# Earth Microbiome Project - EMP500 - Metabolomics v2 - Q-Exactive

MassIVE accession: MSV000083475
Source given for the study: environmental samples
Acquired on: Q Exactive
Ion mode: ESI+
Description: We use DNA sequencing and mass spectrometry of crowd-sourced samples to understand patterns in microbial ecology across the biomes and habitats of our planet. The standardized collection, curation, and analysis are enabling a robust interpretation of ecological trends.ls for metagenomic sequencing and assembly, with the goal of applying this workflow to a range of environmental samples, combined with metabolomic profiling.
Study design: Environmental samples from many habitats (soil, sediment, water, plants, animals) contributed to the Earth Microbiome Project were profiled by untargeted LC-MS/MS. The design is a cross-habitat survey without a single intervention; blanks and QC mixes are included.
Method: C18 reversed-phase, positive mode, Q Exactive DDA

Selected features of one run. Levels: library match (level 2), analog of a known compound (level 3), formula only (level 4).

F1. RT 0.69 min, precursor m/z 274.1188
60.081, 1
71.049, 5
72.081, 3
83.061, 2 <C4H7N2+ (*Cc1cnc[nH]1)>
84.081, 2
85.029, 3
86.097, 6
91.054, 10 <C7H7+ benzyl/tropylium>
93.045, 1 <C5H5N2+ loss of C9H11NO3>
95.060, 4 <C5H7N2+ loss of C9H9NO3>
110.071, 100 <C5H8N3+ histidine immonium>
129.102, 2
143.118, 2
144.066, 2
144.102, 2
156.077, 51 <C6H10N3O2+ (*NC(Cc1cnc[nH]1)C(=O)O)>
157.133, 1
161.092, 3
161.129, 2
228.113, 20 <C13H14N3O+ loss of CH2O2>
256.108, 3 <C14H14N3O2+ loss of H2O>
274.119, 19 <C14H16N3O3+ precursor>
Assignment: [M+H]+ of C14H15N3O3; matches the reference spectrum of O=C(Cc1ccccc1)NC(Cc1cnc[nH]1)C(=O)O.

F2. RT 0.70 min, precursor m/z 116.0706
56.050, 1
70.065, 100 <C4H8N+ loss of CH2O2>
98.060, 4 <C5H8NO+ loss of H2O>
116.071, 28 <C5H10NO2+ precursor>
Assignment: Ion C5H10NO2+, likely [M+H]+ of C5H9NO2; structure open. Class: Carboxylic acids and derivatives. Estimated probability 0.98.
Ranked candidates for C5H9NO2 [M+H]+: Proline, O=C(O)C1CCCN1: 34%; 2-amino-3-methylbut-3-enoic acid, C=C(C)C(N)C(=O)O: 4%; other: 62%

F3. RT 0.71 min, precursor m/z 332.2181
72.081, 40 <C4H10N+>
84.044, 6 <C4H6NO+>
86.097, 100 <C5H12N+>
90.055, 4
102.055, 7 <C4H8NO2+>
104.071, 8 <C4H10NO2+>
143.118, 14 <C7H15N2O+ loss of C8H15NO4>
144.066, 10 <C6H10NO3+ loss of C9H20N2O2>
148.060, 4
157.134, 5 <C8H17N2O+ loss of C7H13NO4>
158.118, 4 <C8H16NO2+ loss of C7H14N2O3>
162.076, 17 <C6H12NO4+ loss of C9H18N2O>
171.113, 4
183.113, 6 <C9H15N2O2+ loss of C6H15NO3>
185.165, 32 <C10H21N2O+ loss of C5H9NO4>
199.180, 7 <C11H23N2O+ loss of C4H7NO4>
201.087, 4 <C8H13N2O4+ loss of C7H17NO>
201.123, 11 <C9H17N2O3+ loss of C6H13NO2>
213.160, 10 <C11H21N2O2+ loss of C4H9NO3>
215.139, 7 <C10H19N2O3+ loss of C5H11NO2>
219.098, 5 <C8H15N2O5+ loss of C7H15N>
243.134, 4
Assignment: Ion C15H30N3O5+, likely [M+H]+ of C15H29N3O5; structure open. Estimated probability 0.95.
Ranked candidates for C15H29N3O5 [M+H]+: Leu-Val-Thr, CC(C)CC(N)C(=O)NC(C(=O)NC(C(=O)O)C(C)O)C(C)C: 8%; Ile-Val-Thr, CCC(C)C(N)C(=O)NC(C(=O)NC(C(=O)O)C(C)O)C(C)C: 3%; other: 89%

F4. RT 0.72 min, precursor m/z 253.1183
60.045, 60 <C2H6NO+ loss of C10H11NO3>
70.065, 2 <C4H8N+ loss of C8H9NO4>
87.055, 4 <C3H7N2O+ loss of C9H10O3>
103.054, 1
110.071, 3
120.081, 87 <C8H10N+ phenylalanine immonium>
131.049, 2 <C9H7O+ loss of C3H10N2O3>
132.081, 1
136.076, 1 <C8H10NO+ loss of C4H7NO3>
137.046, 1
144.081, 3 <C10H10N+ loss of C2H7NO4>
149.060, 3 <C9H9O2+ (*C(Cc1ccccc1)C(=O)O)>
156.077, 3
162.091, 4 <C10H12NO+ loss of C2H5NO3>
166.086, 100 <C9H12NO2+ (*NC(Cc1ccccc1)C(=O)O)>
193.049, 1
207.113, 22 <C11H15N2O2+ loss of CH2O2>
235.106, 4
253.119, 12 <C12H17N2O4+ precursor>
Assignment: [M+H]+ of Ser-phe (C12H16N2O4); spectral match. NC(CO)C(=O)NC(Cc1ccccc1)C(=O)O

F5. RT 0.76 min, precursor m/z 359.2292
70.065, 4 <C4H8N+>
72.081, 15 <C4H10N+>
84.081, 61 <C5H10N+>
86.097, 57 <C5H12N+>
101.107, 6 <C5H13N2+>
102.055, 5 <C4H8NO2+>
116.071, 2
129.102, 100 <C6H13N2O+>
133.061, 7 <C4H9N2O3+>
144.066, 4 <C6H10NO3+>
147.076, 15 <C5H11N2O3+>
161.092, 6 <C6H13N2O3+ loss of C10H18N2O2>
183.149, 8 <C10H19N2O+ loss of C6H12N2O4>
185.165, 7 <C10H21N2O+ loss of C6H10N2O4>
197.165, 4
199.181, 15 <C11H23N2O+ loss of C5H8N2O4>
210.160, 3
213.160, 2
227.176, 5 <C12H23N2O2+ loss of C4H8N2O3>
228.171, 6 <C11H22N3O2+ loss of C5H9NO3>
231.170, 4
246.146, 3
Assignment: Ion C16H31N4O5+, likely [M+H]+ of C16H30N4O5; structure open. Estimated probability 0.96.

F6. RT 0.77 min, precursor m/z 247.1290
69.070, 8 <C5H9+ loss of C5H10N2O5>
72.081, 8 <C4H10N+ loss of C6H9NO5>
85.040, 4 <C3H5N2O+ loss of C7H14O4>
86.097, 100 <C5H12N+ loss of C5H7NO5>
88.039, 52 <C3H6NO2+ loss of C7H13NO3>
110.024, 9 <C5H4NO2+ loss of C5H15NO3>
113.107, 4 <C6H13N2+ loss of C4H6O5>
120.081, 9 <C8H10N+ loss of C2H9NO5>
132.102, 67 <C6H14NO2+ loss of C4H5NO3>
134.081, 8
138.091, 3
141.102, 27 <C7H13N2O+ loss of C3H6O4>
155.118, 3 <C8H15N2O+ loss of C2H4O4>
156.102, 7 <C8H14NO2+ loss of C2H5NO3>
166.086, 26 <C9H12NO2+ loss of CH7NO3>
183.113, 9 <C9H15N2O2+ loss of CH2O2 + H2O>
184.097, 6 <C9H14NO3+ loss of CH5NO2>
187.108, 16 <C8H15N2O3+ loss of C2H4O2>
201.123, 48 <C9H17N2O3+ loss of CH2O2>
212.092, 18 <C10H14NO4+ loss of H2O + NH3>
229.118, 6 <C10H17N2O4+ loss of H2O>
247.130, 11 <C10H19N2O5+ precursor>
Assignment: aspartylleucine, C10H18N2O5, [M+H]+, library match (level 2). SMILES CC(C)CC(NC(=O)C(N)CC(=O)O)C(=O)O Regioisomers cannot be ruled out by MS2.

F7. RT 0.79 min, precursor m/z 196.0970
56.050, 2
66.034, 2
67.055, 3
68.050, 3
84.045, 19 <C4H6NO+ loss of C6H8O2>
85.029, 11 <C4H5O2+ loss of C6H9NO>
95.086, 5 <C7H11+ loss of C3H3NO3>
96.045, 6 <C5H6NO+ loss of C5H8O2>
96.081, 21 <C6H10N+ loss of C4H4O3>
107.085, 2
112.039, 4
113.060, 2
122.060, 3
122.097, 11 <C8H12N+ loss of C2H2O3>
124.076, 100 <C7H10NO+ loss of C3H4O2>
136.076, 3
140.034, 21 <C6H6NO3+ loss of C4H8>
150.091, 54 <C9H12NO+ loss of CH2O2>
152.107, 12 <C9H14NO+ loss of CO2>
168.102, 25 <C9H14NO2+ loss of CO>
178.086, 9 <C10H12NO2+ loss of H2O>
196.097, 44 <C10H14NO3+ precursor>
Assignment: Composition C10H14NO3+; not identified further. Estimated probability 0.99.

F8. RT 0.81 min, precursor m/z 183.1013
58.066, 13
67.055, 10 <C5H7+ loss of C5H8O3>
70.065, 9
71.049, 9 <C4H7O+ loss of C6H8O2>
72.081, 12
81.070, 13 <C6H9+ loss of C4H6O3>
84.081, 11
93.070, 11 <C7H9+ loss of C3H6O3>
95.049, 17 <C6H7O+ loss of C4H8O2>
95.086, 23 <C7H11+ loss of C3H4O3>
99.044, 45 <C5H7O2+ loss of C5H8O>
109.065, 23 <C7H9O+ loss of C3H6O2>
109.101, 17 <C8H13+ loss of C2H2O3>
119.086, 15 <C9H11+ loss of CH2O2 + H2O>
123.080, 64 <C8H11O+ loss of C2H4O2>
127.075, 11 <C7H11O2+ loss of C3H4O>
137.060, 13 <C8H9O2+ loss of C2H6O>
137.096, 54 <C9H13O+ loss of CH2O2>
141.091, 38 <C8H13O2+ loss of C2H2O>
155.107, 20 <C9H15O2+ loss of CO>
165.091, 42 <C10H13O2+ loss of H2O>
183.101, 100 <C10H15O3+ precursor>
Assignment: Precursor ion composition C10H15O3+; no structure assigned.

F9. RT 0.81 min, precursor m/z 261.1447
56.050, 2 <C3H6N+>
69.070, 3
72.081, 1
84.045, 23 <C4H6NO+ loss of C7H15NO4>
84.081, 3
86.097, 100 <C5H12N+ loss of C6H9NO5>
102.055, 13 <C4H8NO2+ loss of C7H13NO3>
116.071, 2
129.066, 2
130.050, 5 <C5H8NO3+ loss of C6H13NO2>
132.102, 31 <C6H14NO2+ loss of C5H7NO3>
141.066, 1
148.060, 6
158.060, 2
162.076, 1
170.118, 2 <C9H16NO2+ loss of C2H5NO3>
197.129, 15
198.113, 7 <C10H16NO3+ loss of CH5NO2>
225.123, 1
243.134, 9 <C11H19N2O4+ loss of H2O>
244.118, 3 <C11H18NO5+ loss of NH3>
261.147, 5 <C11H21N2O5+ precursor>
Assignment: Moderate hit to gamma-Glutamylleucine, O=C(O)C(N)CCC(=O)NC(CC(C)C)C(=O)O; C11H20N2O5 as [M+H]+. The formula is firmer than the structure.

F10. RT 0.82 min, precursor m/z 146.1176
55.055, 6 <C4H7+ loss of C3H9NO2>
82.065, 48 <C5H8N+ loss of C2H8O2>
84.081, 6 <C5H10N+ loss of C2H6O2>
86.097, 99 <C5H12N+ loss of C2H4O2>
91.054, 13
100.076, 100 <C5H10NO+ loss of C2H6O>
118.065, 53
128.049, 92
128.070, 17
146.118, 4 <C7H16NO2+ precursor>
Assignment: Composition C7H16NO2+; not identified further. Estimated probability 0.97.

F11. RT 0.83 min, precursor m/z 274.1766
71.049, 1
72.081, 11 <C4H10N+>
83.060, 1
84.081, 6 <C5H10N+ loss of C7H14N2O4>
85.028, 2
86.097, 9 <C5H12N+ loss of C7H12N2O4>
91.054, 10 <C7H7+ loss of C5H17N3O4>
95.060, 3
110.071, 100 <C5H8N3+ loss of C7H16O4>
115.087, 2
129.102, 5 <C6H13N2O+ loss of C6H11NO3>
143.118, 2
144.066, 6 <C6H10NO3+ loss of C6H14N2O>
144.102, 2
156.077, 51 <C6H10N3O2+ loss of C6H14O2>
157.097, 2
157.133, 2
161.092, 7 <C6H13N2O3+ loss of C6H11NO>
161.128, 2
175.107, 2
228.113, 19
256.108, 3
Assignment: Ion C12H24N3O4+, likely [M+H]+ of C12H23N3O4; structure open. Estimated probability 0.93.

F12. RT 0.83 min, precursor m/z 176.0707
70.065, 1
71.069, 1
88.076, 2
96.044, 3
98.060, 1
106.065, 5 <C7H8N+ loss of C3H2O2>
114.091, 3
116.071, 1
119.073, 1
120.044, 8 <C7H6NO+ loss of C3H4O>
120.081, 1
130.065, 82 <C9H8N+ loss of CH2O2>
132.044, 10 <C8H6NO+ loss of C2H4O>
132.081, 5 <C9H10N+ loss of CO2>
134.060, 3
146.060, 4 <C9H8NO+ loss of CH2O>
148.039, 8 <C8H6NO2+ loss of C2H4>
148.076, 23 <C9H10NO+ loss of CO>
158.060, 51 <C10H8NO+ loss of H2O>
158.081, 2
158.096, 2
176.071, 100 <C10H10NO2+ precursor>
Assignment: Ion C10H10NO2+, likely [M+H]+ of C10H9NO2; structure open. Estimated probability 0.92.

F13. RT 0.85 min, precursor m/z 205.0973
58.066, 5
105.070, 2
117.070, 3
118.065, 11 <C8H8N+ loss of C3H5NO2>
120.081, 38
121.065, 3
131.085, 2
132.081, 7 <C9H10N+ loss of C2H3NO2>
134.060, 3
144.081, 16 <C10H10N+ loss of CH3NO2>
145.065, 2
145.101, 6
146.060, 90 <C9H8NO+ loss of C2H5NO>
159.080, 4
159.092, 9 <C10H11N2+ loss of CH2O2>
159.117, 5
163.075, 3
163.112, 3
170.060, 5 <C11H8NO+ loss of H2O + NH3>
177.104, 3
187.112, 2
188.071, 100 <C11H10NO2+ loss of NH3>
Assignment: Level 3: C11H12N2O2 | [M+H]+ | Tryptophan or isomer | O=C(O)C(N)Cc1c[nH]c2ccccc12 The spectrum does not separate it from O=C(O)CNCc1c[nH]c2ccccc12.

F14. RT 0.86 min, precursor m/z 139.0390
55.018, 6 <C3H3O+ loss of C4H4O2>
55.055, 31 <C4H7+ loss of C3O3>
56.965, 3
65.039, 24 <C5H5+ loss of C2H2O3>
67.055, 37 <C5H7+ loss of C2O3>
69.034, 5 <C4H5O+ loss of C3H2O2>
69.070, 2
79.054, 4
83.049, 100 <C5H7O+ loss of C2O2>
91.054, 5
93.034, 24 <C6H5O+ loss of CH2O2>
93.070, 16
95.049, 44 <C6H7O+ loss of CO2>
95.086, 4
97.029, 3
97.065, 8
111.044, 62 <C6H7O2+ loss of CO>
111.080, 8
121.028, 14 <C7H5O2+ loss of H2O>
121.065, 6
121.101, 3
139.039, 68 <C7H7O3+ precursor>
Assignment: Composition C7H7O3+; not identified further. Estimated probability 1.00.
Ranked candidates: 3a,6a-dihydro-1H-cyclopenta[c]furan-3,6-dione, O=C1OCC2C(=O)C=CC12 as [M+H]+: 5%; 3,4-dihydroxycyclohexa-1,5-diene-1-carboxylic acid, O=C(O)C1=CC(O)C(O)C=C1 as [M+H-H2O]+: 5%; shikimic acid, O=C(O)C1=CC(O)C(O)C(O)C1 as [M+H-2H2O]+: 4%; other: 86%

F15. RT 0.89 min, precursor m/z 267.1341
56.050, 9 <C3H6N+>
57.034, 1 <C3H5O+>
58.066, 3 <C3H8N+>
74.060, 100 <C3H8NO+ loss of C10H11NO3>
84.045, 4 <C4H6NO+ loss of C9H13NO3>
91.054, 2 <C7H7+ benzyl/tropylium>
101.071, 2 <C4H9N2O+ loss of C9H10O3>
119.049, 1
120.081, 42 <C8H10N+ phenylalanine immonium>
131.049, 1 <C9H7O+ loss of C4H12N2O3>
136.076, 15 <C8H10NO+ loss of C5H9NO3>
149.060, 1 <C9H9O2+ (*C(Cc1ccccc1)C(=O)O)>
158.097, 1 <C11H12N+ loss of C2H7NO4>
166.086, 52 <C9H12NO2+ (*NC(Cc1ccccc1)C(=O)O)>
176.107, 2 <C11H14NO+ loss of C2H5NO3>
177.102, 1 <C10H13N2O+ loss of C3H6O3>
179.032, 2
203.119, 2 <C12H15N2O+ loss of CH2O2 + H2O>
221.129, 9 <C12H17N2O2+ loss of CH2O2>
249.125, 4
267.135, 11 <C13H19N2O4+ precursor>
Assignment: [M+H]+ of H-Thr-Phe-OH (C13H18N2O4); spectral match. CC(O)C(N)C(=O)NC(Cc1ccccc1)C(=O)O

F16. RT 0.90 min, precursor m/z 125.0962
55.018, 9 <C3H3O+ loss of C5H10>
55.055, 21 <C4H7+ loss of C4H6O>
55.935, 3
56.965, 4
57.034, 4 <C3H5O+ loss of C5H8>
67.055, 3 <C5H7+ loss of C3H6O>
69.034, 27 <C4H5O+ loss of C4H8>
69.070, 7 <C5H9+ loss of C3H4O>
79.054, 28 <C6H7+ loss of C2H6O>
81.070, 17 <C6H9+ loss of C2H4O>
83.049, 37 <C5H7O+ loss of C3H6>
83.086, 4 <C6H11+ loss of C2H2O>
91.054, 7 <C7H7+ loss of CH6O>
95.049, 3 <C6H7O+ loss of C2H6>
97.029, 6
97.065, 24 <C6H9O+ loss of C2H4>
97.101, 2 <C7H13+ loss of CO>
105.070, 5
107.049, 5
107.086, 50 <C8H11+ loss of H2O>
109.065, 3 <C7H9O+ loss of CH4>
125.096, 100 <C8H13O+ precursor>
Assignment: Composition C8H13O+; not identified further. Estimated probability 1.00.

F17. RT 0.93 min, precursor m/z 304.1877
72.081, 15 <C4H10N+>
74.060, 42 <C3H8NO+>
83.061, 6 <C4H7N2+>
86.097, 75 <C5H12N+>
100.076, 31 <C5H10NO+>
101.071, 14 <C4H9N2O+>
110.060, 9 <C6H8NO+ loss of C7H18N2O4>
127.050, 5 <C5H7N2O2+ loss of C8H19NO3>
127.087, 13 <C6H11N2O+ loss of C7H15NO4>
132.102, 35 <C6H14NO2+ loss of C7H12N2O3>
143.118, 6 <C7H15N2O+ loss of C6H11NO4>
145.097, 100
157.134, 13 <C8H17N2O+ loss of C5H9NO4>
159.113, 19 <C7H15N2O2+ loss of C6H11NO3>
173.092, 66 <C7H13N2O3+ loss of C6H13NO2>
173.128, 14 <C8H17N2O2+ loss of C5H9NO3>
187.144, 16 <C9H19N2O2+ loss of C4H7NO3>
201.123, 6 <C9H17N2O3+ loss of C4H9NO2>
203.139, 8 <C9H19N2O3+ loss of C4H7NO2>
215.139, 8 <C10H19N2O3+ loss of C3H7NO2>
233.149, 11 <C10H21N2O4+ loss of C3H5NO>
286.175, 7
Assignment: Ion C13H26N3O5+, likely [M+H]+ of C13H25N3O5; structure open. Estimated probability 0.97.
Ranked candidates for C13H25N3O5 [M+H]+: Ala-Thr-Leu, CC(C)CC(NC(=O)C(NC(=O)C(C)N)C(C)O)C(=O)O: 10%; Thr-Ala-Leu, CC(C)CC(NC(=O)C(C)NC(=O)C(N)C(C)O)C(=O)O: 6%; Ala-Thr-Ile, CCC(C)C(NC(=O)C(NC(=O)C(C)N)C(C)O)C(=O)O: 4%; other: 80%

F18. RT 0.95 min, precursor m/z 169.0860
67.055, 5 <C5H7+ loss of C4H6O3>
69.034, 7 <C4H5O+ loss of C5H8O2>
70.065, 2
71.049, 2
81.070, 5 <C6H9+ loss of C3H4O3>
95.049, 14 <C6H7O+ loss of C3H6O2>
95.086, 29 <C7H11+ loss of C2H2O3>
97.065, 2
98.060, 2
99.044, 2
105.070, 4
107.085, 2
109.065, 8 <C7H9O+ loss of C2H4O2>
111.080, 2
123.080, 26 <C8H11O+ loss of CH2O2>
123.117, 3
126.091, 3
127.039, 2
133.065, 2
151.075, 100 <C9H11O2+ loss of H2O>
151.111, 5
169.086, 28 <C9H13O3+ precursor>
Assignment: Ion C9H13O3+, likely [M+H]+ of C9H12O3; structure open. Estimated probability 0.74.
Ranked candidates for C9H12O3 [M+H]+: Epoxyoxophorone, CC1(C)CC(=O)C2OC2(C)C1=O: 18%; other: 82%

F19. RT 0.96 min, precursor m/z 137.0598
53.039, 2
55.018, 47 <C3H3O+ loss of C5H6O>
56.965, 1
65.039, 1
67.055, 13 <C5H7+ loss of C3H2O2>
69.034, 1
79.054, 27 <C6H7+ loss of C2H2O2>
81.034, 2
81.070, 100 <C6H9+ loss of C2O2>
91.054, 8 <C7H7+ loss of CH2O2>
92.058, 1
93.070, 4 <C7H9+ loss of CO2>
95.049, 6 <C6H7O+ loss of C2H2O>
95.086, 6
107.086, 2
109.028, 1
109.065, 27 <C7H9O+ loss of CO>
109.101, 11
119.049, 2
119.086, 3
122.073, 2
137.060, 33 <C8H9O2+ precursor>
Assignment: Composition C8H9O2+; not identified further. Estimated probability 1.00.

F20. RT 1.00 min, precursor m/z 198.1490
60.081, 6 <C3H10N+ loss of C8H10O2>
69.070, 40 <C5H9+ loss of C6H11NO2>
70.066, 2
84.045, 1
84.081, 26 <C5H10N+ loss of C6H10O2>
86.060, 2
95.060, 9
110.060, 2
124.076, 1
125.096, 2
126.091, 7 <C7H12NO+ loss of C4H8O>
128.071, 3
130.086, 100 <C6H12NO2+ loss of C5H8>
139.050, 3
142.050, 5
152.070, 3
152.107, 6 <C9H14NO+ loss of C2H6O>
154.122, 2
154.134, 4
166.049, 2
180.065, 3
198.149, 6 <C11H20NO2+ precursor>
Assignment: Ion C11H20NO2+, likely [M+H]+ of C11H19NO2; structure open. Estimated probability 0.93.
Ranked candidates for C11H19NO2 [M+H]+: 1-(3-methylbut-2-enyl)piperidine-2-carboxylic acid, CC(C)=CCN1CCCCC1C(=O)O: 22%; CC(C)=CCNC1(C(=O)O)CCCC1 (in silico): 3%; other: 75%

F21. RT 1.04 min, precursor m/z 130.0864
70.065, 2
74.024, 21 <C2H4NO2+ loss of C4H8>
84.045, 5 <C4H6NO+ loss of C2H6O>
84.081, 100 <C5H10N+ loss of CH2O2>
85.084, 2
130.086, 43 <C6H12NO2+ precursor>
Assignment: Ion C6H12NO2+, likely [M+H]+ of C6H11NO2; structure open. Estimated probability 0.97.
Ranked candidates for C6H11NO2 [M+H]+: Pipecolic acid, O=C(O)C1CCCCN1: 30%; other: 70%

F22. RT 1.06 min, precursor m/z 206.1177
58.066, 22 <C3H8N+ loss of C9H8O2>
70.065, 1
86.096, 2
91.054, 1
118.065, 1
120.081, 2
121.084, 1
132.081, 1
143.031, 1
146.060, 2
146.106, 1
147.064, 3
160.075, 2
160.112, 21 <C11H14N+ loss of CH2O2>
164.070, 1
178.050, 24
188.072, 4
188.107, 61 <C12H14NO+ loss of H2O>
189.074, 5
199.965, 1
206.118, 100 <C12H16NO2+ precursor>
Assignment: Composition C12H16NO2+; not identified further. Estimated probability 1.00.

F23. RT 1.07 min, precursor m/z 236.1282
59.050, 1
69.070, 11 <C5H9+ loss of C8H9NO3>
73.065, 5 <C4H9O+ loss of C9H9NO2>
80.050, 2
97.065, 1
100.076, 2
105.070, 8 <C8H9+ loss of C5H9NO3>
120.081, 1
121.084, 1
122.060, 87 <C7H8NO+ loss of C6H10O2>
132.081, 2
172.039, 1
190.087, 1
190.123, 1
192.102, 1
200.034, 3
206.118, 1
218.118, 1
236.128, 100 <C13H18NO3+ precursor>
Assignment: Ion C13H18NO3+, likely [M]+ of C13H18NO3; structure open. Estimated probability 0.94.
Ranked candidates: CC(=O)c1ccc[n+](CCCCCC(=O)O)c1 as [M]+ (in silico): 20%; CCC(C)C(NC=C1C=CC=CC1=O)C(=O)O as [M+H]+: 4%; other: 76%

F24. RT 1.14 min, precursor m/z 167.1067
79.054, 21 <C6H7+ loss of C4H8O2>
81.070, 13 <C6H9+ loss of C4H6O2>
83.049, 22 <C5H7O+ loss of C5H8O>
91.054, 12 <C7H7+ loss of C3H8O2>
93.070, 35 <C7H9+ loss of C3H6O2>
95.049, 10 <C6H7O+ loss of C4H8O>
95.085, 13 <C7H11+ loss of C3H4O2>
97.065, 15 <C6H9O+ loss of C4H6O>
105.070, 12 <C8H9+ loss of C2H6O2>
107.049, 11 <C7H7O+ loss of C3H8O>
107.086, 100 <C8H11+ loss of C2H4O2>
109.065, 22 <C7H9O+ loss of C3H6O>
121.065, 24 <C8H9O+ loss of C2H6O>
121.084, 27
121.101, 57
123.080, 20 <C8H11O+ loss of C2H4O>
125.060, 14 <C7H9O2+ loss of C3H6>
125.096, 35 <C8H13O+ loss of C2H2O>
131.086, 10
139.112, 13 <C9H15O+ loss of CO>
149.096, 37 <C10H13O+ loss of H2O>
167.107, 74 <C10H15O2+ precursor>
Assignment: Composition C10H15O2+; not identified further. Estimated probability 1.00.

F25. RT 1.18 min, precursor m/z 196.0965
68.050, 3
84.045, 19 <C4H6NO+ loss of C6H8O2>
85.029, 11 <C4H5O2+ loss of C6H9NO>
95.086, 5 <C7H11+ loss of C3H3NO3>
96.044, 6 <C5H6NO+ loss of C5H8O2>
96.081, 21 <C6H10N+ loss of C4H4O3>
107.086, 2
112.039, 3
113.060, 2
120.089, 3
122.097, 13 <C8H12N+ loss of C2H2O3>
124.076, 100 <C7H10NO+ loss of C3H4O2>
136.076, 3
138.091, 12 <C8H12NO+ loss of C2H2O2>
140.034, 19 <C6H6NO3+ loss of C4H8>
150.091, 44 <C9H12NO+ loss of CH2O2>
152.107, 12 <C9H14NO+ loss of CO2>
164.034, 4
168.102, 25 <C9H14NO2+ loss of CO>
178.049, 2
178.084, 4
196.096, 41 <C10H14NO3+ precursor>
Assignment: Composition C10H14NO3+; not identified further. Estimated probability 0.99.
